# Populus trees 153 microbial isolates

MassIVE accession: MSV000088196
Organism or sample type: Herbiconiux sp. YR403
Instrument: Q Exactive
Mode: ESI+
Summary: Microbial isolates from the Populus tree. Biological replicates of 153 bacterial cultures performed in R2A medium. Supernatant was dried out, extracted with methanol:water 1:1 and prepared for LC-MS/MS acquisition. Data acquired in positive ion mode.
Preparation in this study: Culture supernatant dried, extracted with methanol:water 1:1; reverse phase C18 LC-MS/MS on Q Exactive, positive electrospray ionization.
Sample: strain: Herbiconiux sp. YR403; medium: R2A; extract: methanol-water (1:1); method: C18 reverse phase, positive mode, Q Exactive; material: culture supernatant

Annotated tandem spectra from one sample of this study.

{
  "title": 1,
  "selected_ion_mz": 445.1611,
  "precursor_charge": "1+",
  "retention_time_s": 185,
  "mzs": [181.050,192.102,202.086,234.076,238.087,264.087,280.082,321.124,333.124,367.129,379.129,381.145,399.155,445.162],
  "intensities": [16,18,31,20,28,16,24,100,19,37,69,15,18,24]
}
Ion C22H25N2O8+, likely [M+H]+ of C22H24N2O8; structure open.
Assigned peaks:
181.050 = C9H9O4+
192.102 = C11H14NO2+
202.086 = C12H12NO2+
234.076 = C12H12NO4+
238.087 = C15H12NO2+
264.087 = C13H14NO5+
280.082 = C13H14NO6+
321.124 = C19H17N2O3+
333.124 = C20H17N2O3+
367.129 = C20H19N2O5+ (loss of C2H6O3)
379.129 = C21H19N2O5+ (loss of CH6O3)
381.145 = C21H21N2O5+ (loss of CH2O2 + H2O)
399.155 = C21H23N2O6+ (loss of CH2O2)
445.162 = C22H25N2O8+ (precursor)

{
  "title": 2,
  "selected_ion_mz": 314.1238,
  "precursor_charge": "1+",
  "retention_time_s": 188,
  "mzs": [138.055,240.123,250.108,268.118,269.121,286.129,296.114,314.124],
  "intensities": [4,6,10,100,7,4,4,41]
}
Ion C14H20NO7+, likely [M+H]+ of C14H19NO7; structure open.
Assigned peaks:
240.123 = C12H18NO4+ (loss of C2H2O3)
250.108 = C13H16NO4+ (loss of CH2O2 + H2O)
268.118 = C13H18NO5+ (loss of CH2O2)
314.124 = C14H20NO7+ (precursor)

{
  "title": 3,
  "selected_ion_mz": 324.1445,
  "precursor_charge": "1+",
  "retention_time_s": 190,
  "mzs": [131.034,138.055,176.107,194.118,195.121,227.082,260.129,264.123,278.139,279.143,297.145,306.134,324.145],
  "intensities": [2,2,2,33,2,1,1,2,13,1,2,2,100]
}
Ion formula probably C16H22NO6+.
Assigned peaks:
131.034 = C5H7O4+
138.055 = C7H8NO2+
176.107 = C11H14NO+
194.118 = C11H16NO2+
260.129 = C15H18NO3+ (loss of CH2O2 + H2O)
264.123 = C14H18NO4+ (loss of C2H4O2)
278.139 = C15H20NO4+ (loss of CH2O2)
306.134 = C16H20NO5+ (loss of H2O)
324.145 = C16H22NO6+ (precursor)

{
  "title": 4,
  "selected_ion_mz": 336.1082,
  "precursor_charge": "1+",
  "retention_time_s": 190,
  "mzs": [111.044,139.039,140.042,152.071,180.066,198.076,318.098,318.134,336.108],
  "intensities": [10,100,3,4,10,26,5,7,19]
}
Ion C16H18NO7+, likely [M+H]+ of C16H17NO7; structure open.
Assigned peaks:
111.044 = C6H7O2+
139.039 = C7H7O3+
180.066 = C9H10NO3+
198.076 = C9H12NO4+
318.098 = C16H16NO6+ (loss of H2O)
336.108 = C16H18NO7+ (precursor)

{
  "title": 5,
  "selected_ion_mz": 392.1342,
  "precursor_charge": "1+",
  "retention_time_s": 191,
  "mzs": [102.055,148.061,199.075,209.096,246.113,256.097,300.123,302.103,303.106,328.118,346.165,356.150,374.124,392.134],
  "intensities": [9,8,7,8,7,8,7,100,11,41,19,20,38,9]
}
Ion C19H22NO8+, likely [M+H]+ of C19H21NO8; structure open.
Assigned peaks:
102.055 = C4H8NO2+
148.061 = C5H10NO4+
199.075 = C13H11O2+
209.096 = C15H13O+
246.113 = C14H16NO3+
256.097 = C15H14NO3+
300.123 = C17H18NO4+ (loss of C2H4O4)
302.103 = C16H16NO5+ (loss of C3H6O3)
328.118 = C18H18NO5+ (loss of CH2O2 + H2O)
374.124 = C19H20NO7+ (loss of H2O)
392.134 = C19H22NO8+ (precursor)
Structure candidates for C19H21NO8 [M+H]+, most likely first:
EiM07-16884, CCCc1cc(=O)oc2cc(OCC(=O)NC(CCC(=O)O)C(=O)O)ccc12 (15%)
none of these (85%)

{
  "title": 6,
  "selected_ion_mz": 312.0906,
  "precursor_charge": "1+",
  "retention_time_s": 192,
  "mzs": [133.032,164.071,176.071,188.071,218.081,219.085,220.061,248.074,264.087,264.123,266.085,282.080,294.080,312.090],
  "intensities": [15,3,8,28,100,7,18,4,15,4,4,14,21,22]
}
Ion C14H18NO5S+, likely [M+H]+ of C14H17NO5S; structure open. Likely class: Carboxylic acids and derivatives.
Assigned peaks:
133.032 = C5H9O2S+
176.071 = C10H10NO2+
188.071 = C11H10NO2+
218.081 = C12H12NO3+ (loss of C2H6O2S)
220.061 = C11H10NO4+ (loss of C3H8OS)
264.087 = C13H14NO5+ (loss of CH4S)
282.080 = C13H16NO4S+ (loss of CH2O)
294.080 = C14H16NO4S+ (loss of H2O)
312.090 = C14H18NO5S+ (precursor)

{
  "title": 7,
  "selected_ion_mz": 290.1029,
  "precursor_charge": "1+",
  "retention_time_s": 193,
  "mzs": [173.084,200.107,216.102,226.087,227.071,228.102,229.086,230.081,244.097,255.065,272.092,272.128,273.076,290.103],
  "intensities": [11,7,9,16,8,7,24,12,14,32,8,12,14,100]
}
Composition C15H16NO5+; not identified further.
Assigned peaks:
173.084 = C11H11NO+•
200.107 = C13H14NO+ (loss of C2H2O4)
216.102 = C13H14NO2+ (loss of C2H2O3)
226.087 = C14H12NO2+ (loss of CH2O2 + H2O)
227.071 = C14H11O3+ (loss of CH5NO2)
228.102 = C14H14NO2+ (loss of CH2O3)
229.086 = C14H13O3+ (loss of CH3NO2)
230.081 = C13H12NO3+ (loss of C2H4O2)
244.097 = C14H14NO3+ (loss of CH2O2)
255.065 = C15H11O4+ (loss of H2O + NH3)
272.092 = C15H14NO4+ (loss of H2O)
273.076 = C15H13O5+ (loss of NH3)
290.103 = C15H16NO5+ (precursor)

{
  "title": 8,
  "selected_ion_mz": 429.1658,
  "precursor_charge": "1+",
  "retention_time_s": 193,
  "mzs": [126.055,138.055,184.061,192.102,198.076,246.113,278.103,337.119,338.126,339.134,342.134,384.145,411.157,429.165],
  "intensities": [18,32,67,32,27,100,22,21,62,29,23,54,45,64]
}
Ion C22H25N2O7+, likely [M+H]+ of C22H24N2O7; structure open.
Assigned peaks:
138.055 = C7H8NO2+
184.061 = C8H10NO4+
192.102 = C11H14NO2+
198.076 = C9H12NO4+
246.113 = C14H16NO3+
278.103 = C14H16NO5+
337.119 = C19H17N2O4+ (loss of C3H8O3)
338.126 = C19H18N2O4+•
339.134 = C19H19N2O4+ (loss of C3H6O3)
342.134 = C19H20NO5+ (loss of C3H5NO2)
384.145 = C21H22NO6+ (loss of CH3NO)
411.157 = C22H23N2O6+ (loss of H2O)
429.165 = C22H25N2O7+ (precursor)
Structure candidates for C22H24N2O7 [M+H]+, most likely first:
COc1ccc2c(c1OC)N(C)C1C(O)C(=O)C34CCCN5C(=O)CC21C53OC(=O)C4 (10%)
none of these (90%)
